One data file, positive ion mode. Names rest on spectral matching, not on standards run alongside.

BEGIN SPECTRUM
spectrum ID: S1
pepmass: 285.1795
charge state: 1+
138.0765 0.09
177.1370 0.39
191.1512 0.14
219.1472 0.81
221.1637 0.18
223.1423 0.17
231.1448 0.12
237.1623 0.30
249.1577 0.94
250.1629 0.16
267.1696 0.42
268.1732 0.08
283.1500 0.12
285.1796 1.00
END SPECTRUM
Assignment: Likely formula C14H24N2O4 ([M+H]+, ion C14H25N2O4+). Elutes at 145 s.
Structure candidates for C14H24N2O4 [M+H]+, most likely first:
16% CC(C)(C)CCc1cn2c(n1)C(O)C(O)C(O)C2CO
3% CCCCCCc1cnc(C(O)C(O)C(O)CO)cn1 (in silico)
81% not listed

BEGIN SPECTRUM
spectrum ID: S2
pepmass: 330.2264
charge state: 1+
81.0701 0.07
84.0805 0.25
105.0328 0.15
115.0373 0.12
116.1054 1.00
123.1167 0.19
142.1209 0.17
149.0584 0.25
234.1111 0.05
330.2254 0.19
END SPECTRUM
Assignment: Likely formula C17H31NO5 ([M+H]+, ion C17H32NO5+). Class: Fatty Acyls. Elutes at 178 s.
Structure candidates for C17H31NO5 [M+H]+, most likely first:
9% COCCN1C(C)(C)CC(OC(=O)CCCC(=O)O)CC1(C)C (in silico)
6% COCCN1C(C)(C)CC(OC(=O)CCC(=O)OC)CC1(C)C (in silico)
85% not listed

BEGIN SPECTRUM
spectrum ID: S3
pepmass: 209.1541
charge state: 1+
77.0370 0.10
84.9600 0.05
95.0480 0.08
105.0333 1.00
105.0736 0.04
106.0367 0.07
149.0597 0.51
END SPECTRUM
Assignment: Composition C13H21O2+; not identified further. Elutes at 240 s.

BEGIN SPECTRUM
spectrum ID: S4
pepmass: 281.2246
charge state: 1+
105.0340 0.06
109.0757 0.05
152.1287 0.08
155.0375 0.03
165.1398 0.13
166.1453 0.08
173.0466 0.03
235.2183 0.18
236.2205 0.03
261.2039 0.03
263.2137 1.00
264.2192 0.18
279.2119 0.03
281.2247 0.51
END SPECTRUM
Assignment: Likely formula C16H28N2O2 ([M+H]+, ion C16H29N2O2+). Elutes at 246 s.

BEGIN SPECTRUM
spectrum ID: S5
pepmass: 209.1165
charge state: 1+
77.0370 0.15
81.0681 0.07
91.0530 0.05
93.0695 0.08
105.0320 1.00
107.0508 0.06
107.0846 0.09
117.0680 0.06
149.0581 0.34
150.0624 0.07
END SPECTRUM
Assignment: Likely formula C12H16O3 ([M+H]+, ion C12H17O3+). Class: Benzene and substituted derivatives. Elutes at 249 s.
Structure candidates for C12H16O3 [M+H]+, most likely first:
33% 2-propoxyethyl benzoate, CCCOCCOC(=O)c1ccccc1
9% 2-propan-2-yloxyethyl benzoate, CC(C)OCCOC(=O)c1ccccc1
58% not listed

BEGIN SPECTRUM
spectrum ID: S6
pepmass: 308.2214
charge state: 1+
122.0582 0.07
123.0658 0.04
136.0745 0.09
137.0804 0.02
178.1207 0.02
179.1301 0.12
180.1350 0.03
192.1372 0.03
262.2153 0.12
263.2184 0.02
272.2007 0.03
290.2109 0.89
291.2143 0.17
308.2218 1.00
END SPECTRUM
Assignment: Likely formula C18H29NO3 ([M+H]+, ion C18H30NO3+). Elutes at 250 s.
Structure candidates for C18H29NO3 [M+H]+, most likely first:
7% 1-hydroxy-12-(5-hydroxy-6-methylpyridin-2-yl)dodecan-6-one, Cc1nc(CCCCCCC(=O)CCCCCO)ccc1O
6% CCCCCc1nc(CCCCCCCC(=O)O)ccc1O (in silico)
87% not listed

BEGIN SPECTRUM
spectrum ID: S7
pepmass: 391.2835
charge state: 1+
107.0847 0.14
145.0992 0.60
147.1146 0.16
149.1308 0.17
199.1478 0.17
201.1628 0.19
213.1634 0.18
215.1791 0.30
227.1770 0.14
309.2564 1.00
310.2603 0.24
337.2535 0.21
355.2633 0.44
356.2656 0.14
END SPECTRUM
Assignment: Neutral formula C24H38O4 ([M+H]+); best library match 12-Ketolithocholic acid, SMILES CC(CCC(=O)O)C1CCC2C3CCC4CC(O)CCC4(C)C3CC(=O)C12C. Belongs to Steroids and steroid derivatives. Elutes at 334 s.

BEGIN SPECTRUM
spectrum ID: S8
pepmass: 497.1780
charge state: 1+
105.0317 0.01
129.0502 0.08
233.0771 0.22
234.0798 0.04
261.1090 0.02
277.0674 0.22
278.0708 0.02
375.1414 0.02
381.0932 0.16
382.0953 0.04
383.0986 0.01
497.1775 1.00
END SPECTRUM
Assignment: Likely formula C25H30O9 ([M+Na]+, ion C25H30NaO9+). Elutes at 337 s.

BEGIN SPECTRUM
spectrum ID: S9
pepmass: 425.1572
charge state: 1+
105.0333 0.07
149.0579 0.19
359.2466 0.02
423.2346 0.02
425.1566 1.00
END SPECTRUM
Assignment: Composition C22H26NaO7+; not identified further. Elutes at 358 s.
Structure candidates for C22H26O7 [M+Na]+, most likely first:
14% 2-[2-[2-(2-benzoyloxyethoxy)ethoxy]ethoxy]ethyl benzoate, O=C(OCCOCCOCCOCCOC(=O)c1ccccc1)c1ccccc1
86% not listed

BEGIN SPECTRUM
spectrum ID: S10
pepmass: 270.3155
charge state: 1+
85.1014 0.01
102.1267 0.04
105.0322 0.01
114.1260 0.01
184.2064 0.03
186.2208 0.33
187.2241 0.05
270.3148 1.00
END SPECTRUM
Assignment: Composition C18H40N+; not identified further. Class: Organonitrogen compounds. Elutes at 362 s.

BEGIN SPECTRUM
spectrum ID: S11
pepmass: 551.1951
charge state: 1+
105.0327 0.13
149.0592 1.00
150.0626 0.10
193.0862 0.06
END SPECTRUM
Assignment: Composition C30H31O10+; not identified further. Class: Benzene and substituted derivatives. Elutes at 395 s.

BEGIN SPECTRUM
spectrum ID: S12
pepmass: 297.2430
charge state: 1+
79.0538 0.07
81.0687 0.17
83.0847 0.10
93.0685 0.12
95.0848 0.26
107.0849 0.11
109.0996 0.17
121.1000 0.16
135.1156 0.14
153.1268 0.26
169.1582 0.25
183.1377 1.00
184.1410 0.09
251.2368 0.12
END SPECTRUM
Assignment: Composition C18H33O3+; not identified further. Elutes at 418 s.

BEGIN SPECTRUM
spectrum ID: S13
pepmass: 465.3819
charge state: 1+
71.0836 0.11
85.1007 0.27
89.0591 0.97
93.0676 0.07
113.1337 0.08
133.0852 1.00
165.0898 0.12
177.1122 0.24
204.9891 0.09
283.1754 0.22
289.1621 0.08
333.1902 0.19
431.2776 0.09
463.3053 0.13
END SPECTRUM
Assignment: Likely formula C25H52O7 ([M+H]+, ion C25H53O7+). Class: Organooxygen compounds. Elutes at 434 s.
Structure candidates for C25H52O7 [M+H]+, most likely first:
42% CCCCCCCCCCCCCOCCOCCOCCOCCOCCOCCO
5% CC(C)CCCCCCCCCCOCCOCCOCCOCCOCCOCCO
53% not listed

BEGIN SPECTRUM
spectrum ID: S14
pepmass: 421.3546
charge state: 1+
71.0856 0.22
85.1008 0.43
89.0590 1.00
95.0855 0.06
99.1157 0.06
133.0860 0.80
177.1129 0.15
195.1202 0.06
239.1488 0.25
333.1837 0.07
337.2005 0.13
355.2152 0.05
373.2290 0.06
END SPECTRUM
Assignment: Likely formula C23H48O6 ([M+H]+, ion C23H49O6+). Class: Organooxygen compounds. Elutes at 436 s.
Structure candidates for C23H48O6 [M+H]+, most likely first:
47% 2-[2-[2-[2-(2-tridecoxyethoxy)ethoxy]ethoxy]ethoxy]ethanol, CCCCCCCCCCCCCOCCOCCOCCOCCOCCO
4% CC(C)CC(C)CC(C)CC(C)COCCOCCOCCOCCOCCO
49% not listed

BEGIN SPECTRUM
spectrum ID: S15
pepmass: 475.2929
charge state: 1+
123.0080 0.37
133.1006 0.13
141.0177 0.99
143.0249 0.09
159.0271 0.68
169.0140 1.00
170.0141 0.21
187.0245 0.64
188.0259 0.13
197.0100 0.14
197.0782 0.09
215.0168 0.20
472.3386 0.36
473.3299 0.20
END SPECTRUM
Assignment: Likely formula C24H42O9 ([M+H]+, ion C24H43O9+). Class: Carboxylic acids and derivatives. Elutes at 457 s.
Structure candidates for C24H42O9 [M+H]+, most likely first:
12% CCCCOC(=O)CC(C(=O)OCCCC)C(C(=O)OCCCC)C(O)C(=O)OCCCC (in silico)
88% not listed

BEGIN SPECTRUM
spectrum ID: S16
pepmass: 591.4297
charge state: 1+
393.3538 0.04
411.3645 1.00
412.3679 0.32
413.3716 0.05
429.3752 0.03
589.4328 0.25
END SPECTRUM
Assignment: Likely formula C35H58O7 ([M+H]+, ion C35H59O7+). Elutes at 470 s.
Structure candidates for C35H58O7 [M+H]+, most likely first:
47% CCC(CCC(C)C1CCC2C3C(=O)C=C4CC(OC5OC(CO)C(O)C(O)C5O)CCC4(C)C3CCC12C)C(C)C
53% not listed

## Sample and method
Sample origin: Homo sapiens
MS platform: maXis
Treatment: after probiotic supplement
Method: C18 RP-UHPLC, positive, Bruker maXis Impact
Clinical group: pregnant
Material: rectal swab
Title: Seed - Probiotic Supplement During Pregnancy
